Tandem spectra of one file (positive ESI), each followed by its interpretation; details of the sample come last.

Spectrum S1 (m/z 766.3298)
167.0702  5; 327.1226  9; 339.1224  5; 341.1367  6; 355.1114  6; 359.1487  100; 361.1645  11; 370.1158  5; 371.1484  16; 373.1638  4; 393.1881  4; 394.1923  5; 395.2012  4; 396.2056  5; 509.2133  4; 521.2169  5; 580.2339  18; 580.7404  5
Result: Likely formula C37H48O16 ([M+NH4]+, ion C37H52NO16+). Likely class: 2-arylbenzofuran flavonoids. Elutes at 4.8 min.
Fragment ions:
- 395.2012 C28H27O2+
- 361.1645 C20H25O6+
- 359.1487 C20H23O6+
- 339.1224 C20H19O5+
- 327.1226 C19H19O5+
- 167.0702 C9H11O3+

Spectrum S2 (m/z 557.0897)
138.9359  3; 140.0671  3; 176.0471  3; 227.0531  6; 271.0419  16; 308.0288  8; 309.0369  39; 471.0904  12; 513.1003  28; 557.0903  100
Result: Likely formula C24H22O14 ([M+Na]+, ion C24H22NaO14+). Elutes at 5.0 min.
Structure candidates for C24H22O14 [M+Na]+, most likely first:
- UNII-Y21Y84KXUM, O=C(O)CC(=O)OCC1OC(Oc2c(-c3ccc(O)cc3)oc3cc(O)cc(O)c3c2=O)C(O)C(O)C1O: 49%
- O=C(O)CC(=O)OC1C(O)C(CO)OC(Oc2c(-c3ccc(O)cc3)oc3cc(O)cc(O)c3c2=O)C1O: 13%
- O=C(O)CC(=O)OC1C(CO)OC(Oc2c(-c3ccc(O)cc3)oc3cc(O)cc(O)c3c2=O)C(O)C1O: 11%
- none of these: 27%
Fragment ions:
- 557.0903 C24H22NaO14+ precursor
- 513.1003 C23H22NaO12+ (CO2 lost)
- 471.0904 C21H20NaO11+ (C3H2O3 lost)
- 309.0369 C15H10NaO6+
- 227.0531 C8H12NaO6+

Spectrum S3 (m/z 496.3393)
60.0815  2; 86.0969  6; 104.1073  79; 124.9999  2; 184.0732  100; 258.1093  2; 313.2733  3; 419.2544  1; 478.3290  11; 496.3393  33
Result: LPC 16:0, C24H50NO7P, [M+H]+; lysophosphatidylcholine by its class-specific fragments. Elutes at 8.4 min.
Fragment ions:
- 496.3393 C24H51NO7P+ precursor
- 478.3290 C24H49NO6P+ (H2O lost)
- 184.0732 C5H15NO4P+
- 104.1073 C5H14NO+
- 86.0969 C5H12N+

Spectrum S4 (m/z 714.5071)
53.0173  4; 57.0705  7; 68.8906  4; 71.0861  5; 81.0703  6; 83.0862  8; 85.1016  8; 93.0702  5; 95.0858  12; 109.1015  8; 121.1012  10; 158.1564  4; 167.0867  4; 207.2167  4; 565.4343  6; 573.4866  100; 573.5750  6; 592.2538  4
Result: Level 3: PE 34:3 | C39H72NO8P | [M+H]+. Sum composition; the individual chains are not resolved. Elutes at 7.3 min.
Fragment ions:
- 121.1012 C9H13+
- 109.1015 C8H13+
- 95.0858 C7H11+
- 93.0702 C7H9+
- 85.1016 C6H13+
- 83.0862 C6H11+
- 81.0703 C6H9+
- 71.0861 C5H11+
- 57.0705 C4H9+

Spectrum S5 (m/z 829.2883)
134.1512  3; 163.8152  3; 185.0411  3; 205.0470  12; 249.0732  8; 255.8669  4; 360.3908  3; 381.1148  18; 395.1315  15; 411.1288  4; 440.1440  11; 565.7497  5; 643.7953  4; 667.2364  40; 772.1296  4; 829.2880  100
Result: Likely formula C39H50O18 ([M+Na]+, ion C39H50NaO18+). Likely class: Lignan glycosides. Elutes at 5.0 min.
Structure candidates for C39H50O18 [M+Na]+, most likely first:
- COc1cc(C2OCC3C(c4cc(OC)c(OC(CO)C(O)c5cc(OC)c(OC6OC(CO)C(O)C(O)C6O)c(OC)c5)c(OC)c4)OCC23)cc(OC)c1O: 29%
- COc1cc(C(O)C(CO)Oc2c(OC)cc(C3OCC4C(c5cc(OC)c(OC6OC(CO)C(O)C(O)C6O)c(OC)c5)OCC34)cc2OC)cc(OC)c1O: 7%
- COc1cc(C2OCC3C(c4cc(OC)c(OC(CO)C(O)c5ccc(OC)c(OC6OC(CO)C(O)C(O)C6O)c5OC)c(OC)c4)OCC23)cc(OC)c1O (in silico): 3%
- none of these: 61%
Fragment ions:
- 829.2880 C39H50NaO18+ precursor
- 667.2364 C33H40NaO13+ (C6H10O5 lost)
- 440.1440 C22H25NaO8+•
- 395.1315 C17H24NaO9+
- 249.0732 C11H14NaO5+
- 205.0470 C9H10NaO4+

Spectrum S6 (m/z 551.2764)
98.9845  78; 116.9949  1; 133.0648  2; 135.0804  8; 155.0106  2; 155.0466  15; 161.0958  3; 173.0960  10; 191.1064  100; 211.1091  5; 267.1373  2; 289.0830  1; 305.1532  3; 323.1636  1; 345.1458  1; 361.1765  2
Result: Likely formula C29H43O8P ([M+H]+, ion C29H44O8P+). Elutes at 8.1 min.
Structure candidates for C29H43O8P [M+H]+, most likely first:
- CCCCOP(=O)(OCCCC)OCC(O)COc1ccc(C(C)(C)c2ccc(OCC3CO3)cc2)cc1 (in silico): 20%
- none of these: 80%
Fragment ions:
- 211.1091 C8H20O4P+
- 191.1064 C12H15O2+
- 173.0960 C12H13O+
- 155.0466 C4H12O4P+
- 135.0804 C9H11O+
- 98.9845 H4O4P+

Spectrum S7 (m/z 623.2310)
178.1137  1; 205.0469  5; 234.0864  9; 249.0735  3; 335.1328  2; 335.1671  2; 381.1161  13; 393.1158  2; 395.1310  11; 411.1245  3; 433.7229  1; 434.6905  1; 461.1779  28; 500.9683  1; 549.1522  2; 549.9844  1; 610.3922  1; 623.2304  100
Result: Likely formula C28H40O14 ([M+Na]+, ion C28H40NaO14+). Likely class: Lignan glycosides. Elutes at 4.2 min.
Structure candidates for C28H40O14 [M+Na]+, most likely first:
- COc1cc(CCCO)cc(OC)c1OC(CO)C(O)c1cc(OC)c(OC2OC(CO)C(O)C(O)C2O)c(OC)c1 (in silico): 16%
- none of these: 84%
Fragment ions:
- 623.2304 C28H40NaO14+ precursor
- 461.1779 C22H30NaO9+ (C6H10O5 lost)
- 395.1310 C17H24NaO9+
- 393.1158 C17H22NaO9+
- 381.1161 C16H22NaO9+
- 335.1328 C12H24NaO9+
- 249.0735 C11H14NaO5+
- 234.0864 C11H15NaO4+•
- 205.0469 C9H10NaO4+

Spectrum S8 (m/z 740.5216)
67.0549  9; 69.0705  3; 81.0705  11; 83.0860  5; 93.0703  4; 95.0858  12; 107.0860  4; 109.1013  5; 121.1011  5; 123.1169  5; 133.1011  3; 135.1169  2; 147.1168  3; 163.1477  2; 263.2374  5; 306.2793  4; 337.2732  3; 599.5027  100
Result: [M+H]+ of PE 36:4, C41H74NO8P (rule-based lipid annotation). Elutes at 8.2 min.
Fragment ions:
- 263.2374 C18H31O+
- 123.1169 C9H15+
- 121.1011 C9H13+
- 109.1013 C8H13+
- 95.0858 C7H11+
- 93.0703 C7H9+
- 83.0860 C6H11+
- 81.0705 C6H9+
- 67.0549 C5H7+

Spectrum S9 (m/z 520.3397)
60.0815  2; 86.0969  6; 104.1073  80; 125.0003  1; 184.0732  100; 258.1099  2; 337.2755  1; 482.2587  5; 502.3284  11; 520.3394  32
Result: lysophosphatidylcholine; LPC 18:2; C26H50NO7P; [M+H]+. Elutes at 8.0 min.
Fragment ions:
- 520.3394 C26H51NO7P+ precursor
- 184.0732 C5H15NO4P+
- 104.1073 C5H14NO+
- 86.0969 C5H12N+

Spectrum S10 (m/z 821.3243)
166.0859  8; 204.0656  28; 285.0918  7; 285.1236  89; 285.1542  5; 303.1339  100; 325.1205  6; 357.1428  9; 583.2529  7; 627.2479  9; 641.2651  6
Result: Likely formula C41H48N4O14 ([M+H]+, ion C41H49N4O14+). Likely class: Tetrapyrroles and derivatives. Elutes at 5.1 min.
Structure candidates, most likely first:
- COC(=O)C1C(=O)c2c([nH]c(Cc3[nH]c(C=O)c(C)c3CCOC3OC(CO)C(O)C(O)C3O)c2C)C1c1[nH]c(C=C2NC(=O)C(C3CO3)=C2C)c(C)c1CCC(=O)O as [M+H]+ (in silico): 10%
- Ep-PxB-2, COC(=O)C1C(=O)c2c([nH]c(Cc3[nH]c(C=O)c(C)c3CCOC3OC(CO)C(O)C(O)C3O)c2C)C1c1[nH]c(C=C2NC(=O)C(C(O)CO)=C2C)c(C)c1CCC(=O)O as [M+H-H2O]+: 4%
- COC(=O)C1C(=O)c2c([nH]c(Cc3[nH]c(C=O)c(C)c3CCOC3OC(CO)C=C(O)C3O)c2C)C1c1[nH]c(C=C2NC(=O)C(C(O)CO)=C2C)c(C)c1CCC(=O)O as [M+H]+ (in silico): 3%
- none of these: 83%
Fragment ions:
- 641.2651 C40H37N2O6+ (CH12N2O8 lost)
- 627.2479 C34H35N4O8+ (C7H14O6 lost)
- 583.2529 C27H39N2O12+
- 303.1339 C16H19N2O4+
- 285.1236 C16H17N2O3+
- 285.0918 C20H13O2+
- 204.0656 C11H10NO3+
- 166.0859 C9H12NO2+

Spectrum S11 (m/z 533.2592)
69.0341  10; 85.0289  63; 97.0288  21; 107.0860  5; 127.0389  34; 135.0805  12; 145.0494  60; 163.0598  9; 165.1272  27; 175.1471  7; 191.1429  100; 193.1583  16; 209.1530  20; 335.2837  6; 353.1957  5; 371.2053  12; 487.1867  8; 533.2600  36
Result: The ion is C25H41O12+. Elutes at 5.3 min.
Fragment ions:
- 533.2600 C25H41O12+ precursor
- 353.1957 C19H29O6+ (C6H12O6 lost)
- 193.1583 C13H21O+
- 191.1429 C13H19O+
- 165.1272 C11H17O+
- 163.0598 C6H11O5+
- 145.0494 C6H9O4+
- 135.0805 C9H11O+
- 127.0389 C6H7O3+
- 107.0860 C8H11+
- 97.0288 C5H5O2+
- 85.0289 C4H5O2+
- 69.0341 C4H5O+

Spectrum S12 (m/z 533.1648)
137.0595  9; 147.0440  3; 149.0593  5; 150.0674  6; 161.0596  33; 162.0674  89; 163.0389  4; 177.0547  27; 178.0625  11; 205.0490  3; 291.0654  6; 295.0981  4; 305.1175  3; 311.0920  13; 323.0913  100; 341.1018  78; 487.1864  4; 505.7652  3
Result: Likely formula C26H28O12 ([M+H]+, ion C26H29O12+). Elutes at 5.1 min.
Fragment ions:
- 341.1018 C19H17O6+ (C7H12O6 lost)
- 323.0913 C19H15O5+
- 311.0920 C18H15O5+
- 295.0981 C18H15O4+
- 291.0654 C18H11O4+
- 178.0625 C10H10O3+•
- 177.0547 C10H9O3+
- 162.0674 C10H10O2+•
- 161.0596 C10H9O2+
- 149.0593 C9H9O2+
- 137.0595 C8H9O2+

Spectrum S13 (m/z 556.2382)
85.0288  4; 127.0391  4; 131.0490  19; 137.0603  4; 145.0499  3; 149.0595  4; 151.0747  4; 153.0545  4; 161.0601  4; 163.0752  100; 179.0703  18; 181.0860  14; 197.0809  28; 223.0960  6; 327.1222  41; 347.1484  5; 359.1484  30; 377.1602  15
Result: Likely formula C26H34O12 ([M+NH4]+, ion C26H38NO12+). Elutes at 4.7 min.
Fragment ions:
- 377.1602 C20H25O7+ (C6H13NO5 lost)
- 197.0809 C10H13O4+
- 181.0860 C10H13O3+
- 179.0703 C10H11O3+
- 163.0752 C10H11O2+
- 149.0595 C9H9O2+
- 131.0490 C9H7O+
- 85.0288 C4H5O2+

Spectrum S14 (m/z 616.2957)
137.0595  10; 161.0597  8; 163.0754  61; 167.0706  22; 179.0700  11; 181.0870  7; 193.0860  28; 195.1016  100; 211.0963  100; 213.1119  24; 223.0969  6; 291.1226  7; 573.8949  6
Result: Likely formula C29H42O13 ([M+NH4]+, ion C29H46NO13+). Elutes at 4.3 min.
Fragment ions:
- 291.1226 C16H19O5+
- 223.0969 C12H15O4+
- 213.1119 C11H17O4+
- 211.0963 C11H15O4+
- 195.1016 C11H15O3+
- 193.0860 C11H13O3+
- 181.0870 C10H13O3+
- 179.0700 C10H11O3+
- 167.0706 C9H11O3+
- 163.0754 C10H11O2+
- 161.0597 C10H9O2+
- 137.0595 C8H9O2+

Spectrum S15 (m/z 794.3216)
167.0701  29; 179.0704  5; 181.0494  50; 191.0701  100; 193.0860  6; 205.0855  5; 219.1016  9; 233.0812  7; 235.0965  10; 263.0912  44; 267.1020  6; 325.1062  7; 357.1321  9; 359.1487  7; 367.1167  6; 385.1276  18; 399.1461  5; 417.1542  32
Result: Likely formula C38H48O17 ([M+NH4]+, ion C38H52NO17+). Likely class: Lignan glycosides. Elutes at 4.9 min.
Fragment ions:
- 417.1542 C22H25O8+
- 399.1461 C22H23O7+
- 359.1487 C20H23O6+
- 267.1020 C17H15O3+
- 263.0912 C14H15O5+
- 235.0965 C13H15O4+
- 233.0812 C13H13O4+
- 219.1016 C13H15O3+
- 205.0855 C12H13O3+
- 193.0860 C11H13O3+
- 191.0701 C11H11O3+
- 181.0494 C9H9O4+
- 179.0704 C10H11O3+
- 167.0701 C9H11O3+

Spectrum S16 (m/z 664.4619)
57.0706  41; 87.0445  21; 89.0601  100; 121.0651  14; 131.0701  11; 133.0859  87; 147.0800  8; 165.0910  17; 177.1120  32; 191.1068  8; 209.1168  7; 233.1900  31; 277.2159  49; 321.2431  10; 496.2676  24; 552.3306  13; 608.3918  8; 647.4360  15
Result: Likely formula C34H62O11 ([M+NH4]+, ion C34H66NO11+). Elutes at 8.2 min.
Structure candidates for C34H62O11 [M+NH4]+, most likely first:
- Oxtoxynol-10, CC(C)(C)CC(C)(C)c1ccc(OCCOCCOCCOCCOCCOCCOCCOCCOCCOCCO)cc1: 48%
- CCCCCCCCc1ccc(OCCOCCOCCOCCOCCOCCOCCOCCOCCOCCO)cc1: 10%
- none of these: 42%
Fragment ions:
- 647.4360 C34H63O11+ (NH3 lost)
- 321.2431 C20H33O3+
- 233.1900 C16H25O+
- 209.1168 C12H17O3+
- 191.1068 C12H15O2+
- 177.1120 C8H17O4+
- 165.0910 C10H13O2+
- 147.0800 C10H11O+
- 133.0859 C6H13O3+
- 131.0701 C6H11O3+
- 121.0651 C8H9O+
- 89.0601 C4H9O2+
- 87.0445 C4H7O2+
- 57.0706 C4H9+

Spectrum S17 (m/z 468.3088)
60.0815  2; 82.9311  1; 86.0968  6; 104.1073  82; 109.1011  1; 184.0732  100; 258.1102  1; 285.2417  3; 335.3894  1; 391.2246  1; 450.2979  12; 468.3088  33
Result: Level 3: LPC 14:0 | C22H46NO7P | [M+H]+. The spectrum gives chain length, not branching or attachment site. Elutes at 7.6 min.
Fragment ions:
- 468.3088 C22H47NO7P+ precursor
- 450.2979 C22H45NO6P+ (H2O lost)
- 184.0732 C5H15NO4P+
- 104.1073 C5H14NO+
- 86.0968 C5H12N+

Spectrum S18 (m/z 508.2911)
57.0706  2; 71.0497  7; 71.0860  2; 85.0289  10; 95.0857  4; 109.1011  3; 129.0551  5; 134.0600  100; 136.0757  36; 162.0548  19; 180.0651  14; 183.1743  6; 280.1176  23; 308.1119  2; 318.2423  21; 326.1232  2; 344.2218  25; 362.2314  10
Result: Likely formula C27H41NO8 ([M+H]+, ion C27H42NO8+). Elutes at 7.7 min.
Structure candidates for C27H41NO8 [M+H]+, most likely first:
- CCCCCCCCCCCC(=O)NC(=Cc1ccc(OC2OC(C)C(O)C(O)C2O)cc1)C(=O)O (in silico): 19%
- none of these: 81%
Fragment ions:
- 344.2218 C21H30NO3+ (C6H12O5 lost)
- 183.1743 C12H23O+
- 180.0651 C9H10NO3+
- 162.0548 C9H8NO2+
- 136.0757 C8H10NO+
- 134.0600 C8H8NO+
- 129.0551 C6H9O3+
- 85.0289 C4H5O2+
- 71.0497 C4H7O+

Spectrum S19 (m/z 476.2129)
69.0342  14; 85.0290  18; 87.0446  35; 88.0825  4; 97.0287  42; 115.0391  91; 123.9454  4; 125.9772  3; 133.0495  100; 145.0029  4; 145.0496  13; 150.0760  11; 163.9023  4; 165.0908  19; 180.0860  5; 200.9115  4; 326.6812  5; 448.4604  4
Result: Likely formula C21H30O11 ([M+NH4]+, ion C21H34NO11+). Likely class: Organooxygen compounds. Elutes at 4.9 min.
Structure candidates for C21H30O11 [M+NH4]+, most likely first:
- 2-Methoxy-4-allylphenyl 6-O-apio-furanosyl-glucopyranoside, C=CCc1ccc(OC2OC(COC3OCC(O)(CO)C3O)C(O)C(O)C2O)c(OC)c1: 50%
- Gein, C=CCc1ccc(OC2OC(COC3OCC(O)C(O)C3O)C(O)C(O)C2O)c(OC)c1: 4%
- none of these: 46%
Fragment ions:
- 165.0908 C10H13O2+
- 150.0760 C5H12NO4+
- 145.0496 C6H9O4+
- 133.0495 C5H9O4+
- 115.0391 C5H7O3+
- 97.0287 C5H5O2+
- 87.0446 C4H7O2+
- 85.0290 C4H5O2+
- 69.0342 C4H5O+

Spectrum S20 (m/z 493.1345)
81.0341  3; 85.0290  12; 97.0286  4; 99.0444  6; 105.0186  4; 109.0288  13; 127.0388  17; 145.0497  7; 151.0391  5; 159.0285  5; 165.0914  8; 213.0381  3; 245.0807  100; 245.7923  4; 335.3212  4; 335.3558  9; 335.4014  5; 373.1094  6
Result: The ion is C23H25O12+. Likely class: Stilbenes. Elutes at 5.9 min.
Fragment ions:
- 245.0807 C14H13O4+
- 165.0914 C10H13O2+
- 159.0285 C6H7O5+
- 151.0391 C8H7O3+
- 145.0497 C6H9O4+
- 127.0388 C6H7O3+
- 109.0288 C6H5O2+
- 99.0444 C5H7O2+
- 85.0290 C4H5O2+

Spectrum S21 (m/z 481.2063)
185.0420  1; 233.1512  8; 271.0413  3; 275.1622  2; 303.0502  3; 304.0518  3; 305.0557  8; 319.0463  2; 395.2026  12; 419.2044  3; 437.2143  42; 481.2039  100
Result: Likely formula C22H34O10 ([M+Na]+, ion C22H34NaO10+). Elutes at 5.1 min.
Structure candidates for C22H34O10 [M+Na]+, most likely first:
- CC1=CC(=O)CC(C)(C)C1CCC(C)OC1OC(COC(=O)CC(=O)O)C(O)C(O)C1O: 35%
- none of these: 65%
Fragment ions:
- 481.2039 C22H34NaO10+ precursor
- 437.2143 C21H34NaO8+ (CO2 lost)
- 419.2044 C21H32NaO7+ (CH2O3 lost)
- 233.1512 C13H22NaO2+

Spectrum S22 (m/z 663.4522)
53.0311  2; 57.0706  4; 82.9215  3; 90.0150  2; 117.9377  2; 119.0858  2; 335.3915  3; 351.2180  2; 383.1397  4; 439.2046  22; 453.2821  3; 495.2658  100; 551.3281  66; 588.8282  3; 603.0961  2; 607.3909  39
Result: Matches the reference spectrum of Tris(2,4-di-tert-butylphenyl)phosphate. Formula C42H63O4P, ion [M+H]+, structure CC(C)(C)c1ccc(OP(=O)(Oc2ccc(C(C)(C)C)cc2C(C)(C)C)Oc2ccc(C(C)(C)C)cc2C(C)(C)C)c(C(C)(C)C)c1. Stereochemistry is not determined. Belongs to Organic acids and derivatives / Organic phosphoric acids and derivatives. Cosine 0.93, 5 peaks. Elutes at 8.0 min.
Fragment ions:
- 607.3909 C38H56O4P+ (C4H8 lost)
- 551.3281 C34H48O4P+ (C8H16 lost)
- 495.2658 C30H40O4P+ (C12H24 lost)
- 439.2046 C26H32O4P+

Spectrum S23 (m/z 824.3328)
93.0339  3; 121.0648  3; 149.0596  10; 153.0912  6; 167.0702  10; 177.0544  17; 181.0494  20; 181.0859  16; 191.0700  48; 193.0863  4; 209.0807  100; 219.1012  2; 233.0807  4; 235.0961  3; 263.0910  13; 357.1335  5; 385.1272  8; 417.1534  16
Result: Likely formula C39H50O18 ([M+NH4]+, ion C39H54NO18+). Likely class: Lignan glycosides. Elutes at 5.0 min.
Structure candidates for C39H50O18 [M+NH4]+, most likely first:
- COc1cc(C2OCC3C(c4cc(OC)c(OC(CO)C(O)c5cc(OC)c(OC6OC(CO)C(O)C(O)C6O)c(OC)c5)c(OC)c4)OCC23)cc(OC)c1O: 9%
- COc1cc(C(O)C(CO)Oc2c(OC)cc(C3OCC4C(c5cc(OC)c(OC6OC(CO)C(O)C(O)C6O)c(OC)c5)OCC34)cc2OC)cc(OC)c1O: 7%
- none of these: 84%
Fragment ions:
- 417.1534 C32H19N+•
- 357.1335 C20H21O6+
- 209.0807 C11H13O4+
- 191.0700 C11H11O3+
- 181.0859 C10H13O3+
- 181.0494 C9H9O4+
- 177.0544 C10H9O3+
- 167.0702 C9H11O3+
- 153.0912 C9H13O2+
- 149.0596 C9H9O2+

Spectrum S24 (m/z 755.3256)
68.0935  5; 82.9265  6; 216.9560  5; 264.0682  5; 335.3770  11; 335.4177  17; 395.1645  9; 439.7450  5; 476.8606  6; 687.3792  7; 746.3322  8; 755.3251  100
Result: No annotation. Elutes at 6.1 min.

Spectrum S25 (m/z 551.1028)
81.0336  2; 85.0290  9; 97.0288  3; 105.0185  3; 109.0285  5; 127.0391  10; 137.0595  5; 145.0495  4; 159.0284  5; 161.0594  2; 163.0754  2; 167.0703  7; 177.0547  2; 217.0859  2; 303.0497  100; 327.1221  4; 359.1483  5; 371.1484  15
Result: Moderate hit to Quercetin 3-O-malonylglucoside, O=C(O)CC(=O)OCC1OC(Oc2c(-c3ccc(O)c(O)c3)oc3cc(O)cc(O)c3c2=O)C(O)C(O)C1O; C24H22O15 as [M+H]+. The formula is firmer than the structure. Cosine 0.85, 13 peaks. Elutes at 4.8 min.
Fragment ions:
- 303.0497 C15H11O7+
- 159.0284 C6H7O5+
- 145.0495 C6H9O4+
- 127.0391 C6H7O3+
- 109.0285 C6H5O2+
- 105.0185 C3H5O4+
- 97.0288 C5H5O2+
- 85.0290 C4H5O2+
- 81.0336 C5H5O+

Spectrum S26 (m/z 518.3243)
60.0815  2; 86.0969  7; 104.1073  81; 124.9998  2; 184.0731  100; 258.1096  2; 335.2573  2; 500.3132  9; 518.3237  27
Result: [M+H]+ of LPC 18:3, C26H48NO7P (rule-based lipid annotation). The chain is known only by its carbons and double bonds. Elutes at 7.6 min.
Fragment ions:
- 518.3237 C26H49NO7P+ precursor
- 500.3132 C26H47NO6P+ (H2O lost)
- 184.0731 C5H15NO4P+
- 104.1073 C5H14NO+
- 86.0969 C5H12N+

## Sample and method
Sample origin: Ulmus rubra
Mass spectrometer: Orbitrap Fusion
Material: leaf
Setting: botanical garden, adult live plants
Dataset: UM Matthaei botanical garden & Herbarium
